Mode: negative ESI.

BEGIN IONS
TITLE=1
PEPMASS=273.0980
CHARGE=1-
57.0344 10 C3H5O-
59.0137 51 C2H3O2-
68.9172 7
68.9192 11
87.0094 33 C3H3O3-
97.0669 9 C6H9O-
99.0461 6 C5H7O2-
113.0618 7 C6H9O2-
125.0982 7 C8H13O-
127.0410 8 C6H7O3-
143.0724 6 C7H11O3-
158.9521 3
169.0091 8
169.0879 27 C9H13O3-
187.0983 6 C9H15O4- (loss of C3H2O3)
213.0775 100 C10H13O5- (loss of C2H4O2)
231.0875 7 C10H15O6- (loss of C2H2O)
273.0981 70 C12H17O7- (precursor)
END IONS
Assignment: Ion formula C12H17O7-; adduct and structure open. Confidence 0.99. tR 353 s. Collision energy 30.

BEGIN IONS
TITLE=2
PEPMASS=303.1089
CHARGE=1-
57.0344 48 C3H5O-
59.0136 25 C2H3O2-
61.9881 17
83.0508 14 C5H7O-
85.0300 15 C4H5O2-
87.0094 100 C3H3O3-
89.0251 13 C3H5O3-
97.0668 21 C6H9O-
99.0461 25 C5H7O2-
101.0254 15 C4H5O3-
111.0463 19
112.9865 18
137.0620 15
198.9997 22
239.0928 16 C12H15O5- (loss of CH2O2 + H2O)
257.1028 20 C12H17O6- (loss of CH2O2)
282.9818 19
303.1093 79 C13H19O8- (precursor)
END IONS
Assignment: Ion formula C13H19O8-; adduct and structure open. Confidence 0.91. tR 332 s. Collision energy 30.

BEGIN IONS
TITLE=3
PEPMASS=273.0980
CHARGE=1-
57.0344 11 C3H5O-
59.0137 41 C2H3O2-
69.9368 5
85.0300 4 C4H5O2-
87.0094 35 C3H3O3-
111.0827 4
113.0619 4 C6H9O2-
125.0617 5 C7H9O2-
125.0981 4
127.0412 4 C6H7O3-
169.0093 8
169.0878 25 C9H13O3-
185.0828 4
187.0984 4 C9H15O4- (loss of C3H2O3)
213.0775 100 C10H13O5- (loss of C2H4O2)
214.0805 4
231.0875 6 C10H15O6- (loss of C2H2O)
273.0981 68 C12H17O7- (precursor)
END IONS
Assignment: Ion formula C12H17O7-; adduct and structure open. Confidence 0.99. tR 286 s. Collision energy 30.

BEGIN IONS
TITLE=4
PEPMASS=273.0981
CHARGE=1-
57.0344 16 C3H5O-
59.0137 62 C2H3O2-
68.9746 9
87.0094 42 C3H3O3-
97.0670 8 C6H9O-
99.0462 4 C5H7O2-
101.0254 4 C4H5O3-
113.0620 7
125.0983 6
127.0412 7 C6H7O3-
169.0088 7
169.0879 24 C9H13O3-
187.0985 6 C9H15O4- (loss of C3H2O3)
213.0775 100 C10H13O5- (loss of C2H4O2)
214.0808 4
227.2022 42
231.0877 6 C10H15O6- (loss of C2H2O)
273.0981 68 C12H17O7- (precursor)
END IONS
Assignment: Ion formula C12H17O7-; adduct and structure open. Confidence 0.99. tR 387 s. Collision energy 30.

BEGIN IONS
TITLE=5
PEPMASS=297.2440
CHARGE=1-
59.0137 21 C2H3O2-
61.9883 2
71.0140 4 C3H3O2-
77.9659 7
83.0507 1 C5H7O-
85.0301 1 C4H5O2-
87.0094 5 C3H3O3-
90.1218 1
97.0669 1 C6H9O-
107.0512 1 C7H7O-
112.9865 4
123.0705 1
225.2229 5 C15H29O- (loss of C3H4O2)
251.2387 7 C17H31O- (loss of CH2O2)
253.1811 1 C15H25O3- (loss of C3H8)
253.2543 1 C17H33O- (loss of CO2)
279.2329 1 C18H31O2- (loss of H2O)
297.2439 100 C18H33O3- (precursor)
END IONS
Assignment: Ion formula C18H33O3-; adduct and structure open. Confidence 0.96. tR 385 s. Collision energy 30.

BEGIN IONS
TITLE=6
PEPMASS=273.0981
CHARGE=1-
57.0344 14 C3H5O-
59.0137 56 C2H3O2-
85.0300 3
87.0094 35 C3H3O3-
97.0668 5 C6H9O-
99.0462 4 C5H7O2-
113.0618 5 C6H9O2-
125.0618 5 C7H9O2-
125.0982 5 C8H13O-
127.0411 5 C6H7O3-
143.0723 5 C7H11O3-
157.0514 3
169.0090 5
169.0878 21 C9H13O3-
187.0980 6 C9H15O4- (loss of C3H2O3)
213.0774 100 C10H13O5- (loss of C2H4O2)
231.0876 5 C10H15O6- (loss of C2H2O)
273.0981 65 C12H17O7- (precursor)
END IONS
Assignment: Ion formula C12H17O7-; adduct and structure open. Confidence 0.99. tR 247 s. Collision energy 30.

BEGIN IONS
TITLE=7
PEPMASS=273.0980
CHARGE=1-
57.0344 10 C3H5O-
59.0137 47 C2H3O2-
85.0300 4 C4H5O2-
87.0094 29 C3H3O3-
97.0668 4
99.0462 4
111.0826 2
125.0981 8 C8H13O-
127.0411 6 C6H7O3-
145.0516 2
158.9520 2
169.0089 9
169.0878 25 C9H13O3-
185.0824 3
187.0983 4
213.0775 100 C10H13O5- (loss of C2H4O2)
231.0877 5 C10H15O6- (loss of C2H2O)
273.0981 69 C12H17O7- (precursor)
END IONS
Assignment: Ion formula C12H17O7-; adduct and structure open. Confidence 0.99. tR 215 s. Collision energy 30.

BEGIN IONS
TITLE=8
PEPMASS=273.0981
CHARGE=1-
57.0343 27 C3H5O-
59.0137 94 C2H3O2-
68.9958 23
87.0094 69 C3H3O3-
87.0458 8 C4H7O2-
94.9260 14
97.0670 10 C6H9O-
112.9866 46
125.0618 8 C7H9O2-
125.0978 7 C8H13O-
143.0722 9 C7H11O3-
169.0092 13
169.0876 12 C9H13O3-
204.9575 7
204.9736 28
213.0774 100 C10H13O5- (loss of C2H4O2)
232.9844 9
273.0986 66 C12H17O7- (precursor)
END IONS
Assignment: Ion formula C12H17O7-; adduct and structure open. Confidence 0.99. tR 108 s. Collision energy 30.

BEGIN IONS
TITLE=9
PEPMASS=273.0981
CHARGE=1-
57.0344 10 C3H5O-
59.0137 50 C2H3O2-
73.0296 5 C3H5O2-
87.0094 34 C3H3O3-
97.0670 6 C6H9O-
99.0461 6 C5H7O2-
101.0254 3
113.0618 3
115.9217 3
127.0410 6 C6H7O3-
158.9517 4
169.0089 8
169.0878 23 C9H13O3-
187.0984 3
213.0775 100 C10H13O5- (loss of C2H4O2)
227.2020 8
231.0871 3
273.0980 67 C12H17O7- (precursor)
END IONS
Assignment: Ion formula C12H17O7-; adduct and structure open. Confidence 0.99. tR 420 s. Collision energy 30.

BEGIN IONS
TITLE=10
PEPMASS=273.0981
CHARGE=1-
57.0344 16 C3H5O-
59.0137 57 C2H3O2-
87.0094 34 C3H3O3-
97.0669 7 C6H9O-
113.0618 7 C6H9O2-
125.0616 3
125.0980 7 C8H13O-
127.0413 4
158.9520 9
169.0089 8
169.0878 25 C9H13O3-
187.0982 6 C9H15O4- (loss of C3H2O3)
204.9574 6
208.9845 3
213.0775 100 C10H13O5- (loss of C2H4O2)
226.9973 3
231.0879 3
273.0981 75 C12H17O7- (precursor)
END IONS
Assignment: Ion formula C12H17O7-; adduct and structure open. Confidence 0.99. tR 73 s. Collision energy 30.

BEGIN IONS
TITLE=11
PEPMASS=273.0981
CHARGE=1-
57.0344 11 C3H5O-
59.0137 47 C2H3O2-
73.0297 3
87.0094 35 C3H3O3-
97.0670 5 C6H9O-
112.9866 7
125.0617 4 C7H9O2-
125.0983 6 C8H13O-
127.0411 6 C6H7O3-
143.0721 5 C7H11O3-
169.0090 9
169.0878 23 C9H13O3-
187.0983 9 C9H15O4- (loss of C3H2O3)
189.0155 3
213.0775 100 C10H13O5- (loss of C2H4O2)
214.0809 3
231.0875 5 C10H15O6- (loss of C2H2O)
273.0981 63 C12H17O7- (precursor)
END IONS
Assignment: Ion formula C12H17O7-; adduct and structure open. Confidence 0.99. tR 181 s. Collision energy 30.

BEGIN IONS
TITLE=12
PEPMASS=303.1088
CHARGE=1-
57.0343 66 C3H5O-
59.0136 56 C2H3O2-
73.0297 17 C3H5O2-
87.0094 91 C3H3O3-
99.0461 17 C5H7O2-
111.0461 14 C6H7O2-
127.0410 21 C6H7O3-
137.0619 17 C8H9O2-
139.0772 16 C8H11O2-
145.0516 12 C6H9O4-
155.0723 19 C8H11O3-
177.0931 13 C11H13O2-
198.9999 26
199.0618 13 C9H11O5-
213.0772 18 C10H13O5- (loss of C3H6O3)
239.0930 21 C12H15O5- (loss of CH2O2 + H2O)
257.1029 46 C12H17O6- (loss of CH2O2)
303.1093 100 C13H19O8- (precursor)
END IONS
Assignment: Ion formula C13H19O8-; adduct and structure open. Confidence 0.91. tR 282 s. Collision energy 30.

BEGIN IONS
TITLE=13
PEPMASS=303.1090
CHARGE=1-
57.0344 37 C3H5O-
59.0137 100 C2H3O2-
61.9883 15
71.0139 15 C3H3O2-
85.0301 14 C4H5O2-
87.0094 87 C3H3O3-
97.0671 16
99.0462 20 C5H7O2-
111.0462 15 C6H7O2-
139.0774 13 C8H11O2-
143.0722 11 C7H11O3-
155.0722 13 C8H11O3-
195.1036 19 C11H15O3-
239.0923 17 C12H15O5- (loss of CH2O2 + H2O)
242.9890 12
257.1028 34 C12H17O6- (loss of CH2O2)
259.2429 46
303.1092 65 C13H19O8- (precursor)
END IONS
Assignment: Ion formula C13H19O8-; adduct and structure open. Confidence 0.91. tR 411 s. Collision energy 30.

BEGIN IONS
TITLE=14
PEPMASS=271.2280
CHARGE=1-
57.0344 4 C3H5O-
59.0137 13 C2H3O2-
61.9883 3
71.0140 2 C3H3O2-
85.0301 2 C4H5O2-
87.0094 10 C3H3O3-
97.0670 4
99.0463 2
116.9297 2
143.0722 2 C7H11O3-
183.1035 5
186.9398 2
186.9993 2
209.1920 4 C14H25O- (loss of C2H6O2)
225.2229 31 C15H29O- (loss of CH2O2)
227.1295 4
253.1808 2
271.2280 100 C16H31O3- (precursor)
END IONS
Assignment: Ion formula C16H31O3-; adduct and structure open. Class: Fatty Acyls. Confidence 0.97. tR 380 s. Collision energy 30.

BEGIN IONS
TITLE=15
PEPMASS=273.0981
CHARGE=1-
57.0344 14 C3H5O-
59.0137 62 C2H3O2-
69.9404 5
87.0094 37 C3H3O3-
87.0458 3
97.0668 6 C6H9O-
99.0462 7 C5H7O2-
111.0826 5 C7H11O-
125.0620 5
169.0091 7
169.0878 25 C9H13O3-
187.0983 7 C9H15O4- (loss of C3H2O3)
189.0157 3
204.9572 3
213.0775 100 C10H13O5- (loss of C2H4O2)
214.0814 3
231.0874 3
273.0981 91 C12H17O7- (precursor)
END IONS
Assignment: Ion formula C12H17O7-; adduct and structure open. Confidence 0.99. tR 320 s. Collision energy 30.

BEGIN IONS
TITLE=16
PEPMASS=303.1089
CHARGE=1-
57.0343 45 C3H5O-
59.0137 19 C2H3O2-
71.0139 16 C3H3O2-
87.0094 100 C3H3O3-
89.0251 18 C3H5O3-
99.0463 32
101.0253 10 C4H5O3-
112.9867 10
113.0617 10 C6H9O2-
127.0410 15 C6H7O3-
129.0570 12
137.0618 13 C8H9O2-
155.0723 16 C8H11O3-
198.9991 16
239.0930 20 C12H15O5- (loss of CH2O2 + H2O)
257.1029 10 C12H17O6- (loss of CH2O2)
282.9811 17
303.1088 70 C13H19O8- (precursor)
END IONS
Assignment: Ion formula C13H19O8-; adduct and structure open. Confidence 0.91. tR 366 s. Collision energy 30.

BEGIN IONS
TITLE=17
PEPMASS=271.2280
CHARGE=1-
57.0344 3
59.0137 100 C2H3O2-
61.9882 3
87.0094 8 C3H3O3-
97.0669 3
99.0462 2
183.1033 4
253.1809 4
271.2280 29 C16H31O3- (precursor)
END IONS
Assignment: Ion formula C16H31O3-; adduct and structure open. Confidence 0.98. tR 322 s. Collision energy 30.

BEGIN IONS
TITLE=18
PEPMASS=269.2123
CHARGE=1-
57.0344 2 C3H5O-
59.0136 4 C2H3O2-
71.0503 3 C4H7O-
72.9933 1 C2HO3-
87.0095 1 C3H3O3-
97.0670 1
132.9804 4
164.9978 1
185.0038 1
197.1919 3 C13H25O- (loss of C3H4O2)
223.2071 1
225.2228 32 C15H29O- (loss of CO2)
226.2258 1
228.9900 1
248.9974 1
251.1656 1
251.2023 8 C16H27O2- (loss of H2O)
269.2122 100 C16H29O3- (precursor)
END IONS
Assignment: Ion formula C16H29O3-; adduct and structure open. Confidence 1.00. tR 272 s. Collision energy 30.

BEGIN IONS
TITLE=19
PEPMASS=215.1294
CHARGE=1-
57.0344 7 C3H5O-
59.0137 19 C2H3O2-
71.0139 8 C3H3O2-
73.0296 4 C3H5O2-
87.0094 10 C3H3O3-
97.0668 5 C6H9O-
113.0619 7
125.0981 5 C8H13O- (loss of C3H6O3)
127.0776 5
147.0672 10 C6H11O4- (loss of C5H8)
153.0930 22 C9H13O2- (loss of C2H6O2)
153.1294 17 C10H17O- (loss of CH2O3)
157.8640 9
170.0882 6
171.1035 20 C9H15O3- (loss of C2H4O)
171.1398 10 C10H19O2- (loss of CO2)
197.1189 21 C11H17O3- (loss of H2O)
215.1292 100 C11H19O4- (precursor)
END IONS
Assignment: Ion formula C11H19O4-; adduct and structure open. Confidence 0.99. tR 120 s. Collision energy 30.

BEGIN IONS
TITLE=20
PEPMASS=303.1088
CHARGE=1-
57.0344 30 C3H5O-
59.0137 50 C2H3O2-
61.9882 17
71.0139 9 C3H3O2-
73.0298 9 C3H5O2-
87.0094 100 C3H3O3-
97.0670 27
99.0461 33 C5H7O2-
111.0463 11 C6H7O2-
113.0617 17 C6H9O2-
127.0411 13 C6H7O3-
145.0513 10 C6H9O4-
155.0722 29 C8H11O3-
195.1032 15 C11H15O3-
239.0931 12 C12H15O5- (loss of CH2O2 + H2O)
243.0073 10
257.1033 28 C12H17O6- (loss of CH2O2)
303.1088 61 C13H19O8- (precursor)
END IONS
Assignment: Ion formula C13H19O8-; adduct and structure open. Confidence 0.91. tR 443 s. Collision energy 30.

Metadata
Organism or sample type: Homo sapiens
MS platform: Thermo Q Exactive Orbitrap
Preparation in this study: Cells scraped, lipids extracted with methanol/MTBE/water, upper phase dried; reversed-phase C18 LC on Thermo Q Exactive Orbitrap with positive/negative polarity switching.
Material: pancreatic cancer cells
Strain: MiaPaCa-2
Extract: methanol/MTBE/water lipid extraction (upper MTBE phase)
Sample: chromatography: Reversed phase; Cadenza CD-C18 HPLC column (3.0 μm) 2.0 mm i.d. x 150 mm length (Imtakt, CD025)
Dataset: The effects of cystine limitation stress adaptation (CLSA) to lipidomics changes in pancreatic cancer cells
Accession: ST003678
